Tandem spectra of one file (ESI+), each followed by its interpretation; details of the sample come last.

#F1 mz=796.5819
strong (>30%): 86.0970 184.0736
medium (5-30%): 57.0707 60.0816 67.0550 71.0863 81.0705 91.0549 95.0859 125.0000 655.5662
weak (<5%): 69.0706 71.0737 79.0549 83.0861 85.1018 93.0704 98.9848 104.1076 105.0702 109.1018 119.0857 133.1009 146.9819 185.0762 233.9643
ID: The ion is C45H83NO8P+. Class: Glycerophospholipids. (p = 0.94). Retention 4.6 min.
Fragment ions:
57.0707 C4H9+
60.0816 C3H10N+
67.0550 C5H7+
71.0863 C5H11+
81.0705 C6H9+
86.0970 C5H12N+
91.0549 C7H7+
95.0859 C7H11+
125.0000 C2H6O4P+
184.0736 C5H15NO4P+
655.5662 C43H75O4+

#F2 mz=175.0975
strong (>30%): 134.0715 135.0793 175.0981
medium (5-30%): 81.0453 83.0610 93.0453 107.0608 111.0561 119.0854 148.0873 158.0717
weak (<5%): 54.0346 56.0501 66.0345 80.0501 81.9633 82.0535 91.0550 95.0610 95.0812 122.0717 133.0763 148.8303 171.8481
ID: The ion is C9H11N4+. (p = 1.00). Retention 4.6 min.
Fragment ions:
54.0346 C3H4N+
56.0501 C3H6N+
66.0345 C4H4N+
80.0501 C5H6N+ (C4H5N3 lost)
81.0453 C4H5N2+ (C5H6N2 lost)
83.0610 C4H7N2+ (C5H4N2 lost)
91.0550 C7H7+ (C2H4N4 lost)
93.0453 C5H5N2+ (C4H6N2 lost)
95.0610 C5H7N2+ (C4H4N2 lost)
107.0608 C6H7N2+ (C3H4N2 lost)
122.0717 C6H8N3+ (C3H3N lost)
133.0763 C8H9N2+ (CH2N2 lost)
134.0715 C7H8N3+ (C2H3N lost)
135.0793 C7H9N3+•
148.0873 C8H10N3+ (HCN lost)
158.0717 C9H8N3+ (NH3 lost)
175.0981 C9H11N4+ precursor

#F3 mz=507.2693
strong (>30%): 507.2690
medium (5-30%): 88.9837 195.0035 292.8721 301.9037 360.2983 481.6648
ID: Unknown. Retention 4.7 min.

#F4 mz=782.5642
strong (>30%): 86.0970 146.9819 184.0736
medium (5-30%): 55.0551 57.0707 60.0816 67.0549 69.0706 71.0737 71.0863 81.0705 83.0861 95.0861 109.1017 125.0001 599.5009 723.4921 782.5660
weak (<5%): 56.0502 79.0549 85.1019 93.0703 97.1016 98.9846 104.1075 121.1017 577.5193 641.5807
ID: The ion is C42H82NNaO8P+. Class: Glycerophospholipids. (p = 0.95). Retention 4.7 min.
Fragment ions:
55.0551 C4H7+
57.0707 C4H9+
60.0816 C3H10N+
67.0549 C5H7+
69.0706 C5H9+
71.0863 C5H11+
81.0705 C6H9+
83.0861 C6H11+
85.1019 C6H13+
86.0970 C5H12N+
93.0703 C7H9+
95.0861 C7H11+
109.1017 C8H13+
146.9819 C2H5NaO4P+
599.5009 C37H68NaO4+
782.5660 C42H82NNaO8P+ precursor

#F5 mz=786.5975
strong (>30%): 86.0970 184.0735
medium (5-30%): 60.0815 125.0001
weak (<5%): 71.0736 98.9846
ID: phosphatidylcholine; PC 36:2; C44H84NO8P; [M+H]+. Retention 4.7 min.
Fragment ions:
60.0815 C3H10N+
86.0970 C5H12N+
125.0001 C2H6O4P+
184.0735 C5H15NO4P+

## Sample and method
Species: Mus musculus
MS platform: Q Exactive Plus
Study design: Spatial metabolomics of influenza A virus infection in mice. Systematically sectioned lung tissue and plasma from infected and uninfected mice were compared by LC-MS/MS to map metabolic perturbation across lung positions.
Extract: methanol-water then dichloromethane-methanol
Material: lung tissue
Method: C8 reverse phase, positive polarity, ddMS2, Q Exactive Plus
Health: healthy
Latitude and longitude as deposited: 35.19 N, 97.44 W
Treatment: uninfected control
Title: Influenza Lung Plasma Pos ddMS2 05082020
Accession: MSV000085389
